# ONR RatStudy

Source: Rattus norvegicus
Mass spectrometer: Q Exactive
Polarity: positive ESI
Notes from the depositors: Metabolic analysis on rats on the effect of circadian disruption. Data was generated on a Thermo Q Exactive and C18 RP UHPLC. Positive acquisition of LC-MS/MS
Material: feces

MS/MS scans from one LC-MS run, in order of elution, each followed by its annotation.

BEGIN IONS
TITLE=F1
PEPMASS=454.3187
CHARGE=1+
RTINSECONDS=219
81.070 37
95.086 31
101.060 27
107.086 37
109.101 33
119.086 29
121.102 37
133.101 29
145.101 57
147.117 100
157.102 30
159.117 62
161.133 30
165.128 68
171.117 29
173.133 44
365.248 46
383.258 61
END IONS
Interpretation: Likely formula C25H40O6 ([M+NH4]+, ion C25H44NO6+). Likely class: Steroids and steroid derivatives. (p = 0.97).
Assigned peaks: 81.070 = C6H9+; 95.086 = C7H11+; 101.060 = C5H9O2+; 107.086 = C8H11+; 109.101 = C8H13+; 119.086 = C9H11+; 121.102 = C9H13+; 133.101 = C10H13+; 145.101 = C11H13+; 147.117 = C11H15+; 157.102 = C12H13+; 159.117 = C12H15+; 161.133 = C12H17+; 165.128 = C11H17O+; 171.117 = C13H15+; 173.133 = C13H17+; 365.248 = C25H33O2+ (loss of H11NO4); 383.258 = C25H35O3+ (loss of H9NO3)

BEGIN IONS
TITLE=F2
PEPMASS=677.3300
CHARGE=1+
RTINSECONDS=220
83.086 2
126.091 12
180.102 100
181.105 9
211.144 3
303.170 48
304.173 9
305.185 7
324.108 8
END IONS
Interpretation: Unassigned.

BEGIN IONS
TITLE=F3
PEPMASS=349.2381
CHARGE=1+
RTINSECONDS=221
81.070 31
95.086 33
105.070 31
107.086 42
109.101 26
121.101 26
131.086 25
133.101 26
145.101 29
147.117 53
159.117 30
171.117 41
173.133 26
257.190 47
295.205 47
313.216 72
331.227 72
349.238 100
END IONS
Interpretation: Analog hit: Alfaxalone | CC(=O)C1CCC2C3CCC4CC(O)CCC4(C)C3C(=O)CC12C | [M+H]+ | delta +15.9949 | +O. Ion C21H33O4+, neutral C21H32O4. The formula is firmer than the structure.
Assigned peaks: 81.070 = C6H9+; 95.086 = C7H11+; 105.070 = C8H9+; 107.086 = C8H11+; 109.101 = C8H13+; 121.101 = C9H13+; 131.086 = C10H11+; 133.101 = C10H13+; 145.101 = C11H13+; 147.117 = C11H15+; 159.117 = C12H15+; 171.117 = C13H15+; 173.133 = C13H17+; 295.205 = C21H27O+ (loss of 3 H2O); 313.216 = C21H29O2+ (loss of 2 H2O); 331.227 = C21H31O3+ (loss of H2O); 349.238 = C21H33O4+ (precursor)

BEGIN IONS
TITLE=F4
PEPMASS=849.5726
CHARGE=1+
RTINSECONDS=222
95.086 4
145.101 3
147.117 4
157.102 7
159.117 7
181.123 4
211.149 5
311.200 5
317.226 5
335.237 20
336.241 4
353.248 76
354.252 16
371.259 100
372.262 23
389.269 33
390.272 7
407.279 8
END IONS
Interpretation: Composition C48H81O12+; not identified further. Likely class: Steroids and steroid derivatives. (p = 1.00).
Assigned peaks: 157.102 = C12H13+; 159.117 = C12H15+; 211.149 = C16H19+; 311.200 = C21H27O2+; 317.226 = C24H29+; 335.237 = C24H31O+; 353.248 = C24H33O2+; 371.259 = C24H35O3+; 389.269 = C24H37O4+; 407.279 = C24H39O5+
Chance of each structure for C24H40O6 [2M+H]+: CC(CCC(=O)O)C1CCC2C3C(O)C(O)C4CC(O)CCC4(C)C3CC(O)C12C (0.30); 1beta-Hydroxycholic acid, CC(CCC(=O)O)C1CCC2C3C(O)CC4CC(O)CC(O)C4(C)C3CC(O)C12C (0.07); 2b-Hydroxycholate, CC(CCC(=O)O)C1CCC2C3C(O)CC4CC(O)C(O)CC4(C)C3CC(O)C12C (0.06); CC(CCC(=O)O)C1CCC2C3C(O)CC4(O)CC(O)CCC4(C)C3CC(O)C12C (0.04); something else (0.53)

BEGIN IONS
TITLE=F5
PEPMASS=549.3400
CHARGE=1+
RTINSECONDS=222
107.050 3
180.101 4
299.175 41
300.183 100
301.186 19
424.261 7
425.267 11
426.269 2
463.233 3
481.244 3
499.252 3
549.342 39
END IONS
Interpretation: No annotation.

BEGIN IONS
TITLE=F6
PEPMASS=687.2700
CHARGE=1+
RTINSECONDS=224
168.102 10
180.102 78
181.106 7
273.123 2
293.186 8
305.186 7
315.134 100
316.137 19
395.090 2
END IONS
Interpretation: Unassigned.

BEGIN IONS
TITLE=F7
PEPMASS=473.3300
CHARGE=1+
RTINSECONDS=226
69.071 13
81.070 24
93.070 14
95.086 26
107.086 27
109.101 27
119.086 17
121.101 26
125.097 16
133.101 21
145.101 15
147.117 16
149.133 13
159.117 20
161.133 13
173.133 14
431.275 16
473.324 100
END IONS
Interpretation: Composition C29H45O5+; not identified further. (p = 0.92).
Assigned peaks: 69.071 = C5H9+; 81.070 = C6H9+; 93.070 = C7H9+; 95.086 = C7H11+; 107.086 = C8H11+; 109.101 = C8H13+; 119.086 = C9H11+; 121.101 = C9H13+; 125.097 = C8H13O+; 133.101 = C10H13+; 145.101 = C11H13+; 147.117 = C11H15+; 149.133 = C11H17+; 159.117 = C12H15+; 161.133 = C12H17+; 173.133 = C13H17+; 473.324 = C29H45O5+ (precursor)

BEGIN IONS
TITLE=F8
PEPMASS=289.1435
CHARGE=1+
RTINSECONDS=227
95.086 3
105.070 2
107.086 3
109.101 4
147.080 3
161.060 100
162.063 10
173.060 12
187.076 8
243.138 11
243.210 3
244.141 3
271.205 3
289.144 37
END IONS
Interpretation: Composition C17H21O4+; not identified further. Likely class: Prenol lipids. (p = 1.00).
Assigned peaks: 161.060 = C10H9O2+; 173.060 = C11H9O2+; 187.076 = C12H11O2+; 243.138 = C16H19O2+ (loss of CH2O2); 289.144 = C17H21O4+ (precursor)

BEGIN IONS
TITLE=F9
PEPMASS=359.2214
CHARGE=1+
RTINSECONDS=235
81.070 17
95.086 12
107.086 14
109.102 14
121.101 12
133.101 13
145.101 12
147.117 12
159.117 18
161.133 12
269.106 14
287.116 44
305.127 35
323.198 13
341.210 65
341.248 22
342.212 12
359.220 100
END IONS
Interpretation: Likely formula C20H32O4 ([M+Na]+, ion C20H32NaO4+). (p = 0.97).
Assigned peaks: 81.070 = C6H9+; 95.086 = C7H11+; 107.086 = C8H11+; 109.102 = C8H13+; 121.101 = C9H13+; 133.101 = C10H13+; 145.101 = C11H13+; 147.117 = C11H15+; 159.117 = C12H15+; 161.133 = C12H17+; 341.210 = C20H30NaO3+ (loss of H2O); 359.220 = C20H32NaO4+ (precursor)
Chance of each structure for C20H32O4 [M+Na]+: Prostaglandin A1, CCCCCC(O)C=CC1C=CC(=O)C1CCCCCCC(=O)O (0.08); CC1CCC2(C)C(CO)=CCCC2C1(C)CCC(=CC(=O)O)CO (0.05); CC(C)=CCCC(=CCCC(C)=CCCC(=CCO)CO)C(=O)O (0.05); something else (0.82)

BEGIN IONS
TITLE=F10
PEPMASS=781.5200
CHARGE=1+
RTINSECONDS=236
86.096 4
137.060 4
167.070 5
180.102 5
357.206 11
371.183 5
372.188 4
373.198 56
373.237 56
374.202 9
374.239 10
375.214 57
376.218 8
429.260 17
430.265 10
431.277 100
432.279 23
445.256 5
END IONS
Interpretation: Unknown.

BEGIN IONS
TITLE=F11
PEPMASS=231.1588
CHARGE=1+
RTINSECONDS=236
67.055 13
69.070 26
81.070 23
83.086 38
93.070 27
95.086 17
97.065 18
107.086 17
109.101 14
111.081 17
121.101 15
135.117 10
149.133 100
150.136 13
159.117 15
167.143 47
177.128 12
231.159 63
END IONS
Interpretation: Composition C12H23O4+; not identified further. Likely class: Fatty Acyls. (p = 1.00).
Assigned peaks: 67.055 = C5H7+; 69.070 = C5H9+; 81.070 = C6H9+; 83.086 = C6H11+; 93.070 = C7H9+; 95.086 = C7H11+; 97.065 = C6H9O+; 107.086 = C8H11+; 109.101 = C8H13+; 111.081 = C7H11O+; 121.101 = C9H13+; 135.117 = C10H15+ (loss of C2H8O4); 149.133 = C11H17+ (loss of CH6O4); 159.117 = C12H15+ (loss of H8O4); 167.143 = C11H19O+ (loss of CH2O2 + H2O); 177.128 = C12H17O+ (loss of 3 H2O); 231.159 = C12H23O4+ (precursor)

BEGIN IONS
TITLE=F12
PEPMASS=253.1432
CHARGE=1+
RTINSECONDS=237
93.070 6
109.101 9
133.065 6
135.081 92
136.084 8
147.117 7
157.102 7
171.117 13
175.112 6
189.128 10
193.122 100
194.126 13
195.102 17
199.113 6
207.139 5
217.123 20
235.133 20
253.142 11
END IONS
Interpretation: Likely formula C14H20O4 ([M+H]+, ion C14H21O4+). (p = 0.83).
Assigned peaks: 93.070 = C7H9+; 109.101 = C8H13+; 133.065 = C9H9O+; 135.081 = C9H11O+; 147.117 = C11H15+; 157.102 = C12H13+ (loss of C2H8O4); 171.117 = C13H15+ (loss of CH6O4); 175.112 = C12H15O+ (loss of C2H6O3); 189.128 = C13H17O+ (loss of CH2O2 + H2O); 193.122 = C12H17O2+ (loss of C2H4O2); 195.102 = C11H15O3+ (loss of C3H6O); 199.113 = C14H15O+ (loss of 3 H2O); 207.139 = C13H19O2+ (loss of CH2O2); 217.123 = C14H17O2+ (loss of 2 H2O); 235.133 = C14H19O3+ (loss of H2O); 253.142 = C14H21O4+ (precursor)

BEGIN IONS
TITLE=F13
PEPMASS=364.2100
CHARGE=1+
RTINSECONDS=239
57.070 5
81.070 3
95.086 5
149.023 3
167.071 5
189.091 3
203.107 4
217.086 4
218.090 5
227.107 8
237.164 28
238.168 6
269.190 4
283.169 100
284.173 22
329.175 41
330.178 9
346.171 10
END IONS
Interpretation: Likely formula C20H26O5 ([M+NH4]+, ion C20H30NO5+). Likely class: Prenol lipids. (p = 0.97).
Assigned peaks: 57.070 = C4H9+; 95.086 = C7H11+; 167.071 = C9H11O3+; 237.164 = C18H21+; 269.190 = C19H25O+ (loss of CH5NO4); 283.169 = C19H23O2+ (loss of CH7NO3); 329.175 = C20H25O4+ (loss of H2O + NH3)
Chance of each structure for C20H26O5 [M+NH4]+: CC(C(=O)O)c1ccc2c(c1)C(O)CC1C(C)(C(=O)O)CCCC21C (in silico) (0.08); CC(CO)c1ccc2c(c1)C(=O)CC1C(C)(C(=O)O)CCC(O)C21C (0.05); something else (0.87)

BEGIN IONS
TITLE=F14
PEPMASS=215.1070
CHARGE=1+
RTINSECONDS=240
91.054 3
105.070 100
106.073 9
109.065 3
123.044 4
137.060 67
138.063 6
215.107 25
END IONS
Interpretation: Composition C14H15O2+; not identified further. Likely class: Stilbenes. (p = 1.00).
Assigned peaks: 105.070 = C8H9+; 123.044 = C7H7O2+ (loss of C7H8); 137.060 = C8H9O2+ (loss of C6H6); 215.107 = C14H15O2+ (precursor)

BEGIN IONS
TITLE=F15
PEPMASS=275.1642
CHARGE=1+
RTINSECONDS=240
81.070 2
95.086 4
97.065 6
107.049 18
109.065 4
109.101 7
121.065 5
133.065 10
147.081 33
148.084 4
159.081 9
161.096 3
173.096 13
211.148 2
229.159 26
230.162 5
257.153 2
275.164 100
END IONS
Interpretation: Composition C17H23O3+; not identified further. Likely class: Prenol lipids. (p = 1.00).
Assigned peaks: 81.070 = C6H9+; 95.086 = C7H11+; 97.065 = C6H9O+; 107.049 = C7H7O+; 109.065 = C7H9O+; 109.101 = C8H13+; 121.065 = C8H9O+; 133.065 = C9H9O+; 147.081 = C10H11O+; 159.081 = C11H11O+; 161.096 = C11H13O+; 173.096 = C12H13O+; 211.148 = C16H19+ (loss of CH2O2 + H2O); 229.159 = C16H21O+ (loss of CH2O2); 257.153 = C17H21O2+ (loss of H2O); 275.164 = C17H23O3+ (precursor)

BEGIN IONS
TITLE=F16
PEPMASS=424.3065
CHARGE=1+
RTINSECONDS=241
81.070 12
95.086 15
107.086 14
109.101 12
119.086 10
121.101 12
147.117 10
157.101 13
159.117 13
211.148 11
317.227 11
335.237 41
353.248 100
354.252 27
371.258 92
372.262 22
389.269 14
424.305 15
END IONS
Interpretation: C24H38O5, [M+NH4]+: 3-Dehydrocholic acid or an isomer (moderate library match). CC(CCC(=O)O)C1CCC2C3C(O)CC4CC(=O)CCC4(C)C3CC(O)C12C. Compound class: Steroids and steroid derivatives.
Assigned peaks: 81.070 = C6H9+; 95.086 = C7H11+; 107.086 = C8H11+; 119.086 = C9H11+; 121.101 = C9H13+; 147.117 = C11H15+; 157.101 = C12H13+; 159.117 = C12H15+; 211.148 = C16H19+; 335.237 = C24H31O+ (loss of H11NO4); 353.248 = C24H33O2+ (loss of H9NO3); 371.258 = C24H35O3+ (loss of 2 H2O + NH3); 424.305 = C24H42NO5+ (precursor)

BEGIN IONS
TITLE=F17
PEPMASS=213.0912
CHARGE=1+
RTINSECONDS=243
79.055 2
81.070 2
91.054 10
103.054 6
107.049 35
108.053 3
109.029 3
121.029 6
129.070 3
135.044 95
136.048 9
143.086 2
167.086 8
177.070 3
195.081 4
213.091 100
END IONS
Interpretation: Composition C14H13O2+; not identified further. Likely class: Stilbenes. (p = 1.00).
Assigned peaks: 91.054 = C7H7+; 103.054 = C8H7+; 107.049 = C7H7O+; 121.029 = C7H5O2+ (loss of C7H8); 135.044 = C8H7O2+ (loss of C6H6); 167.086 = C13H11+ (loss of CH2O2); 195.081 = C14H11O+ (loss of H2O); 213.091 = C14H13O2+ (precursor)

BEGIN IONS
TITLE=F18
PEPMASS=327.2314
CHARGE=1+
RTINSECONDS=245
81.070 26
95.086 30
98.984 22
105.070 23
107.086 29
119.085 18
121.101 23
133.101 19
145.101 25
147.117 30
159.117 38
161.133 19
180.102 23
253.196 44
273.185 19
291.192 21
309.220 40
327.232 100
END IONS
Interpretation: Composition C22H31O2+; not identified further. (p = 0.98).
Assigned peaks: 81.070 = C6H9+; 95.086 = C7H11+; 105.070 = C8H9+; 107.086 = C8H11+; 119.085 = C9H11+; 121.101 = C9H13+; 133.101 = C10H13+; 145.101 = C11H13+; 147.117 = C11H15+; 159.117 = C12H15+; 161.133 = C12H17+; 253.196 = C19H25+ (loss of C3H6O2); 273.185 = C18H25O2+ (loss of C4H6); 309.220 = C22H29O+ (loss of H2O); 327.232 = C22H31O2+ (precursor)

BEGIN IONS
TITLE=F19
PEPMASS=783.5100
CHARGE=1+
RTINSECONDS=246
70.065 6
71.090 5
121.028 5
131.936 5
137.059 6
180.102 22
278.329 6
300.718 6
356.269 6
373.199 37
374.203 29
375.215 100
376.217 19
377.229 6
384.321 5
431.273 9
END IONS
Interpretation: No annotation.

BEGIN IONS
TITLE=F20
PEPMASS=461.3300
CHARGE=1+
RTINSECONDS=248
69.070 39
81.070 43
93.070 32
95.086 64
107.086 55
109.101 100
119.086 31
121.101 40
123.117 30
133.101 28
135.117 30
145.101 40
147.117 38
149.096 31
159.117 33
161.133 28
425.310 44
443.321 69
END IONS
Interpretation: Composition C28H45O5+; not identified further. (p = 0.96).
Assigned peaks: 69.070 = C5H9+; 81.070 = C6H9+; 93.070 = C7H9+; 95.086 = C7H11+; 107.086 = C8H11+; 109.101 = C8H13+; 119.086 = C9H11+; 121.101 = C9H13+; 123.117 = C9H15+; 133.101 = C10H13+; 135.117 = C10H15+; 145.101 = C11H13+; 147.117 = C11H15+; 149.096 = C10H13O+; 159.117 = C12H15+; 161.133 = C12H17+

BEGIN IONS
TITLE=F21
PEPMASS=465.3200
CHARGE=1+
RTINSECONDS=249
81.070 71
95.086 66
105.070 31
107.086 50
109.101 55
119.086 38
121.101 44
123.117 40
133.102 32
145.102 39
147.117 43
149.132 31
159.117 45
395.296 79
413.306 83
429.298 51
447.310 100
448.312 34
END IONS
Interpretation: Best ion formula, uncertain: C27H45O6+. (p = 0.78).
Assigned peaks: 81.070 = C6H9+; 95.086 = C7H11+; 105.070 = C8H9+; 107.086 = C8H11+; 109.101 = C8H13+; 119.086 = C9H11+; 121.101 = C9H13+; 123.117 = C9H15+; 133.102 = C10H13+; 145.102 = C11H13+; 147.117 = C11H15+; 149.132 = C11H17+; 159.117 = C12H15+; 429.298 = C27H41O4+ (loss of 2 H2O); 447.310 = C27H43O5+ (loss of H2O)

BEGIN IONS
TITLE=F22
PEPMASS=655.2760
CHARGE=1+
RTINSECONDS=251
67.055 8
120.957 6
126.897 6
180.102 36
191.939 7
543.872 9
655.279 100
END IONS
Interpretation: No annotation.

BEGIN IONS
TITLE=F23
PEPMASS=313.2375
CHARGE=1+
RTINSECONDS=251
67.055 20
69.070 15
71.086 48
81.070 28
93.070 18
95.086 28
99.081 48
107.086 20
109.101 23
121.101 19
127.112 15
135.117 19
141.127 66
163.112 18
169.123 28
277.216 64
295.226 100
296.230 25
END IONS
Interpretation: Composition C18H33O4+; not identified further. (p = 1.00).
Assigned peaks: 67.055 = C5H7+; 69.070 = C5H9+; 71.086 = C5H11+; 81.070 = C6H9+; 93.070 = C7H9+; 95.086 = C7H11+; 99.081 = C6H11O+; 107.086 = C8H11+; 109.101 = C8H13+; 121.101 = C9H13+; 127.112 = C8H15O+; 135.117 = C10H15+; 141.127 = C9H17O+; 163.112 = C11H15O+; 169.123 = C10H17O2+; 277.216 = C18H29O2+ (loss of 2 H2O); 295.226 = C18H31O3+ (loss of H2O)

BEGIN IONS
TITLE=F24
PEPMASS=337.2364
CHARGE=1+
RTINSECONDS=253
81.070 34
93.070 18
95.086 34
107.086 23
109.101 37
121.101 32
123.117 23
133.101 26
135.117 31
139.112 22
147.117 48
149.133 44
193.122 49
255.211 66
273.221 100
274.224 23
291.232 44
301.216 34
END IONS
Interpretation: Likely formula C20H32O4 ([M+H]+, ion C20H33O4+). (p = 0.87).
Assigned peaks: 81.070 = C6H9+; 93.070 = C7H9+; 95.086 = C7H11+; 107.086 = C8H11+; 109.101 = C8H13+; 121.101 = C9H13+; 123.117 = C9H15+; 133.101 = C10H13+; 135.117 = C10H15+; 139.112 = C9H15O+; 147.117 = C11H15+; 149.133 = C11H17+; 193.122 = C12H17O2+; 255.211 = C19H27+ (loss of CH6O4); 273.221 = C19H29O+ (loss of CH2O2 + H2O); 291.232 = C19H31O2+ (loss of CH2O2); 301.216 = C20H29O2+ (loss of 2 H2O)

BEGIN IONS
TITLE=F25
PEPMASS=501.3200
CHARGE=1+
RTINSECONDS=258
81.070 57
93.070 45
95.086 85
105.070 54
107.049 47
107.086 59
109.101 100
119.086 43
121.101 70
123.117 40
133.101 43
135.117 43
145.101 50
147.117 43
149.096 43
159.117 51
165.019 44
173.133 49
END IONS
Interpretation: Composition C30H45O6+; not identified further. (p = 0.99).
Assigned peaks: 81.070 = C6H9+; 93.070 = C7H9+; 95.086 = C7H11+; 105.070 = C8H9+; 107.049 = C7H7O+; 107.086 = C8H11+; 109.101 = C8H13+; 119.086 = C9H11+; 121.101 = C9H13+; 123.117 = C9H15+; 133.101 = C10H13+; 135.117 = C10H15+; 145.101 = C11H13+; 147.117 = C11H15+; 149.096 = C10H13O+; 159.117 = C12H15+; 165.019 = C8H5O4+; 173.133 = C13H17+

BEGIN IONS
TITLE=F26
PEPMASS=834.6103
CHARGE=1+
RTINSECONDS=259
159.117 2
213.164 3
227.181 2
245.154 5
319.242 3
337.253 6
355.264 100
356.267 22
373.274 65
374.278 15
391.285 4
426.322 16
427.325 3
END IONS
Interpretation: Composition C48H84NO10+; not identified further. Likely class: Steroids and steroid derivatives. (p = 0.97).
Assigned peaks: 245.154 = C16H21O2+; 337.253 = C24H33O+; 355.264 = C24H35O2+; 373.274 = C24H37O3+; 426.322 = C24H44NO5+

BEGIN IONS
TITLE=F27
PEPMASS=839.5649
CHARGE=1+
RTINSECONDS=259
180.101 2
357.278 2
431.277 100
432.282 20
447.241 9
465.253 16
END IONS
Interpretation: Composition C48H80NaO10+; not identified further. Likely class: Steroids and steroid derivatives. (p = 1.00)

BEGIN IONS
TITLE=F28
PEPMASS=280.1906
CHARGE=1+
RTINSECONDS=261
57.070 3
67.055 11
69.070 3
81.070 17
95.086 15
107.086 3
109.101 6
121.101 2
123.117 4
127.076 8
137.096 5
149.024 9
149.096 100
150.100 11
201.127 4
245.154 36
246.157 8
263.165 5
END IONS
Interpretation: Likely formula C16H22O3 ([M+NH4]+, ion C16H26NO3+). (p = 0.98).
Assigned peaks: 67.055 = C5H7+; 81.070 = C6H9+; 95.086 = C7H11+; 109.101 = C8H13+; 127.076 = C7H11O2+; 137.096 = C9H13O+; 149.024 = C8H5O3+; 149.096 = C10H13O+; 201.127 = C14H17O+ (loss of C2H9NO2); 245.154 = C16H21O2+ (loss of H2O + NH3); 263.165 = C16H23O3+ (loss of NH3)
Chance of each structure for C16H22O3 [M+NH4]+: CC(=CCc1c(O)cc(C)c(C)c1C)CCC(=O)O (0.09); Cc1cc(C)c2c(c1C)OC(C)(CCC(=O)O)CC2 (in silico) (0.07); something else (0.84)

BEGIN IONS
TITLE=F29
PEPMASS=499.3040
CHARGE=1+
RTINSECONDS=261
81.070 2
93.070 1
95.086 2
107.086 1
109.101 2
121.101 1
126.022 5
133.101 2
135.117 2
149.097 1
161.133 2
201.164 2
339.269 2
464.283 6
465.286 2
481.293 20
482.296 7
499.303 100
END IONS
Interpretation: Likely formula C28H44O6 ([M+Na]+, ion C28H44NaO6+). (p = 0.92).
Assigned peaks: 81.070 = C6H9+; 93.070 = C7H9+; 95.086 = C7H11+; 107.086 = C8H11+; 109.101 = C8H13+; 121.101 = C9H13+; 133.101 = C10H13+; 135.117 = C10H15+; 149.097 = C10H13O+; 161.133 = C12H17+; 201.164 = C15H21+; 339.269 = C24H35O+; 481.293 = C28H42NaO5+ (loss of H2O); 499.303 = C28H44NaO6+ (precursor)
